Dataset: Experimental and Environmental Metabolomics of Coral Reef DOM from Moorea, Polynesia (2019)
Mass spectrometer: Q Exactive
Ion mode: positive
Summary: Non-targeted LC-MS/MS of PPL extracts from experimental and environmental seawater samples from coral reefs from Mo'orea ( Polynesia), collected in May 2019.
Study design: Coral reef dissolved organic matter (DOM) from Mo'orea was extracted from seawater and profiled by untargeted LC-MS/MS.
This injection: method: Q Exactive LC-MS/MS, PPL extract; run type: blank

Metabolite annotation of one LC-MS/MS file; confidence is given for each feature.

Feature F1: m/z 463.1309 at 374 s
intense, over 50%: [223.0638, 225.0430, 299.0619 [C16H9F2N2O2+]]
moderate, 10 to 50%: [91.0574 [C4H11S+], 149.0449, 167.0556, 227.0224, 281.0513 [C16H7F2N2O+], 285.0098, 355.0702]
Best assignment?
[M+H-2H2O]+ of C23H25F3N2O5S; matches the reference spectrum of c1cc(N2CC(C)N(S(=O)(=O)c3cccc4c3CC(C(=O)O)C4)C(C)C2)ccc1OC(F)(F)F.

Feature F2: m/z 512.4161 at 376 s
intense, over 50%: [89.0598 [C4H9O2+], 133.0860 [C6H13O3+]]
moderate, 10 to 50%: [177.1123 [C8H17O4+], 327.2016 [C14H31O8+]]
faint, up to 10%: [239.1487 [C10H23O6+], 283.1748 [C12H27O7+]]
What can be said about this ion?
Ion C26H58NO8+, likely [M+NH4]+ of C26H54O8; structure open. Confidence 0.96.
Structure candidates for C26H54O8 [M+NH4]+, most likely first: Dodecylheptaglycol, CCCCCCCCCCCCOCCOCCOCCOCCOCCOCCOCCO, p=0.30; CCCCCCCCCCC(C)OCCOCCOCCOCCOCCOCCOCCO (in silico), p=0.05; not listed, p=0.65

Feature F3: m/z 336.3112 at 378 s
intense, over 50%: [89.0598, 151.0966 [C6H15O4+]]
moderate, 10 to 50%: [133.0858]
What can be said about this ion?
[M+NH4]+ of C18H38O4: Triethylene Glycol Monododecyl Ether, CCCCCCCCCCCCOCCOCCOCCO, or an isomer much like it. Confidence 0.93.
Structure candidates for C18H38O4 [M+NH4]+, most likely first: Triethylene Glycol Monododecyl Ether, CCCCCCCCCCCCOCCOCCOCCO, p=0.35; 2-[2-[2-(10-methylundecoxy)ethoxy]ethoxy]ethanol, CC(C)CCCCCCCCCOCCOCCOCCO, p=0.06; 2-[2-[2-(3-methylundecoxy)ethoxy]ethoxy]ethanol, CCCCCCCCC(C)CCOCCOCCOCCO, p=0.05; 2-[2-[2-(9-methylundecoxy)ethoxy]ethoxy]ethanol, CCC(C)CCCCCCCCOCCOCCOCCO, p=0.04; 2-[2-[2-(5-methylundecoxy)ethoxy]ethoxy]ethanol, CCCCCCC(C)CCCCOCCOCCOCCO, p=0.03; not listed, p=0.47

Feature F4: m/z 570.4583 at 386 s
intense, over 50%: [89.0598 [C4H9O2+], 133.0860 [C6H13O3+]]
moderate, 10 to 50%: [177.1122 [C8H17O4+], 371.2278 [C16H35O9+]]
faint, up to 10%: [87.0442 [C4H7O2+]]
What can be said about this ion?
Ion C29H64NO9+, likely [M+NH4]+ of C29H60O9; structure open. Confidence 0.96.
Structure candidates for C29H60O9 [M+NH4]+, most likely first: CCCCCCCCCCCC(C)OCCOCCOCCOCCOCCOCCOCCOCCO, p=0.26; CCCCCCCCCCCCCOCCOCCOCCOCCOCCOCCOCCOCCO, p=0.14; CCCCCCCCCCC(CC)OCCOCCOCCOCCOCCOCCOCCOCCO (in silico), p=0.04; CCCCCCC(CCCCCC)OCCOCCOCCOCCOCCOCCOCCOCCO (in silico), p=0.03; not listed, p=0.53

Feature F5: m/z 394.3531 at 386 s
intense, over 50%: [89.0598, 195.1228 [C8H19O5+]]
moderate, 10 to 50%: [133.0860]
faint, up to 10%: [107.0704 [C4H11O3+], 151.0964 [C6H15O4+], 177.1124]
What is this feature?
Ion C21H48NO5+, likely [M+NH4]+ of C21H44O5; structure open. Likely class: Organooxygen compounds. Confidence 0.98.
Structure candidates for C21H44O5 [M+NH4]+, most likely first: 2-[2-[2-(2-tridecoxyethoxy)ethoxy]ethoxy]ethanol, CCCCCCCCCCCCCOCCOCCOCCOCCO, p=0.13; 2-[2-[2-(2-tridecan-7-yloxyethoxy)ethoxy]ethoxy]ethanol, CCCCCCC(CCCCCC)OCCOCCOCCOCCO, p=0.06; CCCCCCCCCCCC(C)OCCOCCOCCOCCO (in silico), p=0.04; not listed, p=0.77

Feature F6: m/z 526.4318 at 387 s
intense, over 50%: [89.0598, 133.0860]
moderate, 10 to 50%: [177.1122, 327.2016 [C14H31O8+]]
faint, up to 10%: [239.1491 [C10H23O6+], 283.1751 [C12H27O7+]]
Annotation?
Ion C27H60NO8+, likely [M+NH4]+ of C27H56O8; structure open. Confidence 0.99.
Structure candidates for C27H56O8 [M+NH4]+, most likely first: CCCCCCCCCCCCCOCCOCCOCCOCCOCCOCCOCCO, p=0.19; CCCCCCCCCCCC(C)OCCOCCOCCOCCOCCOCCOCCO (in silico), p=0.10; not listed, p=0.71

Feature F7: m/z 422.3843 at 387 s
intense, over 50%: [195.1228 [C8H19O5+]]
moderate, 10 to 50%: [89.0598, 133.0859]
faint, up to 10%: [151.0972 [C6H15O4+], 177.1126, 422.3835 [precursor]]
Identity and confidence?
Ion C23H52NO5+, likely [M+NH4]+ of C23H48O5; structure open. Confidence 0.93.
Structure candidates for C23H48O5 [M+NH4]+, most likely first: 2-[2-[2-(2-pentadecoxyethoxy)ethoxy]ethoxy]ethanol, CCCCCCCCCCCCCCCOCCOCCOCCOCCO, p=0.48; not listed, p=0.52

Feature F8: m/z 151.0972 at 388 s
intense, over 50%: [110.0714 [C5H8N3+ (loss of C2H3N)], 111.0792, 151.0976 [precursor]]
moderate, 10 to 50%: [81.0449 [C4H5N2+ (loss of C3H6N2)], 83.0606 [C4H7N2+ (loss of C3H4N2)], 93.0448 [C5H5N2+ (loss of C2H6N2)], 109.0761 [C6H9N2+ (loss of CH2N2)], 124.0870 [C6H10N3+ (loss of HCN)], 134.0713 [C7H8N3+ (loss of NH3)]]
faint, up to 10%: [122.0713 [C6H8N3+ (loss of CH3N)]]
Identity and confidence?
Composition C7H11N4+; not identified further. Confidence 0.99.

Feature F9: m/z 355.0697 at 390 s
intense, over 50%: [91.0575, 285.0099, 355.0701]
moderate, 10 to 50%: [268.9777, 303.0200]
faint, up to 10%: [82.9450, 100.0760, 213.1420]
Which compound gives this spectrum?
No confident match or formula.

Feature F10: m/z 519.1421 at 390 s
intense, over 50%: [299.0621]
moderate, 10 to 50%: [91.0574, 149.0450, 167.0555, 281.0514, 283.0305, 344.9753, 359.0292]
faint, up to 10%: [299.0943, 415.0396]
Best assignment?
No confident match or formula.

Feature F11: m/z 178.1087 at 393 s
intense, over 50%: [137.0822 [C6H9N4+ (loss of C2H3N)], 161.0823 [C8H9N4+ (loss of NH3)], 178.1087 [precursor]]
moderate, 10 to 50%: [95.0604 [C5H7N2+ (loss of C3H5N3)], 96.0556 [C4H6N3+ (loss of C4H6N2)], 110.0714 [C5H8N3+ (loss of C3H4N2)], 120.0555 [C6H6N3+ (loss of C2H6N2)], 136.0869 [C7H10N3+ (loss of CH2N2)]]
faint, up to 10%: [135.0665 [C6H7N4+ (loss of C2H5N)], 154.0974]
What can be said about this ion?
Composition C8H12N5+; not identified further. Confidence 1.00.

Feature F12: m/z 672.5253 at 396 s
intense, over 50%: [89.0598 [C4H9O2+], 133.0860 [C6H13O3+]]
moderate, 10 to 50%: [177.1125 [C8H17O4+], 459.2810 [C20H43O11+]]
faint, up to 10%: [87.0442 [C4H7O2+]]
Which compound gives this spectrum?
Ion C34H74NO11+, likely [M+NH4]+ of C34H70O11; structure open. Likely class: Organooxygen compounds. Confidence 0.93.
Structure candidates for C34H70O11 [M+NH4]+, most likely first: CCCCCCCCCCCCCCOCCOCCOCCOCCOCCOCCOCCOCCOCCOCCO, p=0.28; CCCCCCCCCCCCC(C)OCCOCCOCCOCCOCCOCCOCCOCCOCCOCCO (in silico), p=0.05; not listed, p=0.67

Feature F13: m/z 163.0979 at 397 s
intense, over 50%: [122.0713 [C6H8N3+ (loss of C2H3N)], 163.0979 [precursor]]
moderate, 10 to 50%: [81.0449 [C4H5N2+ (loss of C4H6N2)], 82.0527, 95.0605 [C5H7N2+ (loss of C3H4N2)], 97.0761 [C5H9N2+ (loss of C3H2N2)], 123.0791 [C6H9N3+•], 136.0870 [C7H10N3+ (loss of HCN)], 140.0820]
faint, up to 10%: [121.0761 [C7H9N2+ (loss of CH2N2)]]
Which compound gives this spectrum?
Composition C8H11N4+; not identified further. Confidence 1.00.

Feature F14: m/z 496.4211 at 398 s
intense, over 50%: [89.0598, 133.0860, 283.1753 [C12H27O7+]]
moderate, 10 to 50%: [177.1122]
faint, up to 10%: [195.1231 [C8H19O5+], 239.1488 [C10H23O6+]]
Best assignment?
Ion C26H58NO7+, likely [M+NH4]+ of C26H54O7; structure open. Likely class: Organooxygen compounds. Confidence 0.92.
Structure candidates for C26H54O7 [M+NH4]+, most likely first: 3,6,9,12,15,18-Hexaoxadotriacontan-1-ol, CCCCCCCCCCCCCCOCCOCCOCCOCCOCCOCCO, p=0.30; CCCCCCCCCCCCC(C)OCCOCCOCCOCCOCCOCCO (in silico), p=0.07; not listed, p=0.63

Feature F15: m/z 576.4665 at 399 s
intense, over 50%: [105.0006 [C3H5O2S+]]
moderate, 10 to 50%: [85.1014 [C6H13+], 345.2091, 531.4069 [C30H59O5S+ (loss of C2H7N)]]
faint, up to 10%: [77.0058 [C2H5OS+], 97.1012 [C7H13+], 111.1170 [C8H15+], 123.0111 [C3H7O3S+], 273.1888 [C15H29O2S+], 291.1988 [C15H31O3S+]]
Annotation?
Ion C32H66NO5S+, likely [M+NH4]+ of C32H62O5S; structure open. Confidence 0.95.

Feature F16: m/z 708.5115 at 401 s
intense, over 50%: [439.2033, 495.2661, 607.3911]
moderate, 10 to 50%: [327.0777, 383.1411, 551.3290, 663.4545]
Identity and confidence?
No annotation.

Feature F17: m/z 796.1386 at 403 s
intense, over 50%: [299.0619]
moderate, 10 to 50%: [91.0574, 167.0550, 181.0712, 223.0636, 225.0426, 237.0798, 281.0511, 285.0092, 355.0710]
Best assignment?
Unknown.

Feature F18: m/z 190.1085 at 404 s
intense, over 50%: [149.0821 [C7H9N4+ (loss of C2H3N)]]
moderate, 10 to 50%: [80.0497 [C5H6N+], 108.0557 [C5H6N3+ (loss of C4H6N2)], 122.0714 [C6H8N3+ (loss of C3H4N2)], 124.0869 [C6H10N3+ (loss of C3H2N2)], 148.0868 [C8H10N3+ (loss of CH2N2)], 150.0902 [C7H10N4+•], 173.0822 [C9H9N4+ (loss of NH3)], 190.1084 [precursor]]
faint, up to 10%: [163.0978 [C8H11N4+ (loss of HCN)]]
What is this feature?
Composition C9H12N5+; not identified further. Confidence 0.99.

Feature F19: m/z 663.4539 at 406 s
intense, over 50%: [495.2663 [C30H40O4P+], 551.3281 [C34H48O4P+]]
moderate, 10 to 50%: [327.0792, 383.1407 [C22H24O4P+], 439.2031 [C26H32O4P+], 607.3918 [C38H56O4P+ (loss of C4H8)]]
faint, up to 10%: [663.4568 [precursor]]
Which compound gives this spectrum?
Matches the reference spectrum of Tris(2,4-di-tert-butylphenyl)phosphate. Formula C42H63O4P, ion [M+H]+, structure CC(C)(C)c1ccc(OP(=O)(Oc2ccc(C(C)(C)C)cc2C(C)(C)C)Oc2ccc(C(C)(C)C)cc2C(C)(C)C)c(C(C)(C)C)c1.

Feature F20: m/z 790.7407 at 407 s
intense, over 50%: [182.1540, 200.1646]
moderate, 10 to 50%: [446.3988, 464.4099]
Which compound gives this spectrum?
Unknown.
